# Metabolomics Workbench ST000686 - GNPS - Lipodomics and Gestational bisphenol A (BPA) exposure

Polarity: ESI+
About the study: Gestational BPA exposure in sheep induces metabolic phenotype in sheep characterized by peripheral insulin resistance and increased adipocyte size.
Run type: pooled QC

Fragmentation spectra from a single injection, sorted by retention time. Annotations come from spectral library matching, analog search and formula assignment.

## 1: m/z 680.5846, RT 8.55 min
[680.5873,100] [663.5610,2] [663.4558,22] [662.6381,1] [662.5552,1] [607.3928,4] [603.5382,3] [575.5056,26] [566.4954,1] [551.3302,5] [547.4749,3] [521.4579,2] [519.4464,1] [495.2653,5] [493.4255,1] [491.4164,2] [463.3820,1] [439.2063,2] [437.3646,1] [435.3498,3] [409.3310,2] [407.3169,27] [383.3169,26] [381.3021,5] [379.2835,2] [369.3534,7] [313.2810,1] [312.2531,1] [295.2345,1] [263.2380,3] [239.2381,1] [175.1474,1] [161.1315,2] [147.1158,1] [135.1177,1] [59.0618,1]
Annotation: triacylglycerol; TG 38:2; C41H74O6; [M+NH4]+.
Peak formulas, by exact mass: 680.5873: precursor; 603.5382: C39H71O4+; 575.5056: C37H67O4+; 521.4579: C33H61O4+; 435.3498: C27H47O4+; 409.3310: C25H45O4+; 407.3169: C25H43O4+; 383.3169: C23H43O4+; 381.3021: C23H41O4+; 379.2835: C23H39O4+; 369.3534: C27H45+; 263.2380: C18H31O+

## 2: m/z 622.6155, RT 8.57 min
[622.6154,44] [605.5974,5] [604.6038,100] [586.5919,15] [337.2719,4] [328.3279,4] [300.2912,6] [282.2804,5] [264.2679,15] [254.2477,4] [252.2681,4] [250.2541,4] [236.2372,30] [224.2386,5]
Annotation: Likely formula C40H79NO3 ([M+H]+, ion C40H80NO3+). Likely class: Sphingolipids. Estimated probability 0.95.
Peak formulas, by exact mass: 622.6154: precursor; 604.6038: C40H78NO2+; 586.5919: C40H76NO+; 300.2912: C18H38NO2+; 282.2804: C18H36NO+; 264.2679: C18H34N+; 236.2372: C16H30N+; 224.2386: C15H30N+

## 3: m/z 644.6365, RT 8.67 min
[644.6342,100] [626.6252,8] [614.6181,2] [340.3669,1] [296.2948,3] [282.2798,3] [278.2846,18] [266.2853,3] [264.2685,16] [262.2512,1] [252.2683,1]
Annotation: [M+H-H2O]+ of Cer 43:2;O2, C43H83NO3 (rule-based lipid annotation). Sum composition; the individual chains are not resolved.
Peak formulas, by exact mass: 644.6342: precursor; 626.6252: C43H80NO+; 296.2948: C19H38NO+; 282.2798: C18H36NO+; 278.2846: C19H36N+; 266.2853: C18H36N+; 264.2685: C18H34N+; 252.2683: C17H34N+

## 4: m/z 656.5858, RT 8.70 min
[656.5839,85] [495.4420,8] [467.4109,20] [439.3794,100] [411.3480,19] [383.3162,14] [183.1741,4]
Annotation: Lipid: TG 36:0 (C39H74O6, [M+NH4]+).
Peak formulas, by exact mass: 656.5839: precursor; 495.4420: C31H59O4+; 467.4109: C29H55O4+; 439.3794: C27H51O4+; 411.3480: C25H47O4+; 383.3162: C23H43O4+

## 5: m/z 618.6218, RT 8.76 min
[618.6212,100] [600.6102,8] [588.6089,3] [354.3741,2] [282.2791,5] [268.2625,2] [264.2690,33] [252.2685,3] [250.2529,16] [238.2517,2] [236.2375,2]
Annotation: Ion formula C41H80NO2+; adduct and structure open. Likely class: Sphingolipids. Estimated probability 1.00.
Peak formulas, by exact mass: 618.6212: precursor; 600.6102: C41H78NO+; 588.6089: C40H78NO+; 354.3741: C23H48NO+; 282.2791: C18H36NO+; 268.2625: C17H34NO+; 264.2690: C18H34N+; 252.2685: C17H34N+; 250.2529: C17H32N+; 238.2517: C16H32N+; 236.2375: C16H30N+

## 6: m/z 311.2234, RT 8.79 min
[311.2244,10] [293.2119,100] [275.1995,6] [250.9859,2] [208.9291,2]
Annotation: Likely formula C18H30O4 ([M+H]+, ion C18H31O4+). Likely class: Fatty Acyls. Estimated probability 0.92.
Peak formulas, by exact mass: 311.2244: precursor; 293.2119: C18H29O3+; 275.1995: C18H27O2+

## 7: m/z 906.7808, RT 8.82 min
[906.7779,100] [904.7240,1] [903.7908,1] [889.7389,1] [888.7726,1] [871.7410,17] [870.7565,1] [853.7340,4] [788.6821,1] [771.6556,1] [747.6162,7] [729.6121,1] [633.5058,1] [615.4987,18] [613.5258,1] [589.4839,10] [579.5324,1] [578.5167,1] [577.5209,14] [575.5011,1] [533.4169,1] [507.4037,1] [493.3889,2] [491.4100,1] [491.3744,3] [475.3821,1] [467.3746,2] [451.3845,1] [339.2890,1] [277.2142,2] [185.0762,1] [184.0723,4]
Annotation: [M+NH4]+ of C55H100O8. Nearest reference: TG 52:3;O2; the fit is partial. Class: triacylglycerol.
Peak formulas, by exact mass: 906.7779: precursor; 853.7340: C55H97O6+; 589.4839: C37H65O5+

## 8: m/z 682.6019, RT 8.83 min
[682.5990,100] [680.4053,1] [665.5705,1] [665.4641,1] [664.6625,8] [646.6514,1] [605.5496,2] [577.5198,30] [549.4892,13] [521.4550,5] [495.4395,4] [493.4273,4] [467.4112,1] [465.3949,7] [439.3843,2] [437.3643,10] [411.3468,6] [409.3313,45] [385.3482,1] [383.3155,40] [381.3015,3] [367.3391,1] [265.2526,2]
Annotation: Lipid: TG 38:1 (C41H76O6, [M+NH4]+).
Peak formulas, by exact mass: 682.5990: precursor; 605.5496: C39H73O4+; 577.5198: C37H69O4+; 549.4892: C35H65O4+; 521.4550: C33H61O4+; 495.4395: C31H59O4+; 493.4273: C31H57O4+; 465.3949: C29H53O4+; 437.3643: C27H49O4+; 411.3468: C25H47O4+; 409.3313: C25H45O4+; 383.3155: C23H43O4+; 381.3015: C23H41O4+; 265.2526: C18H33O+
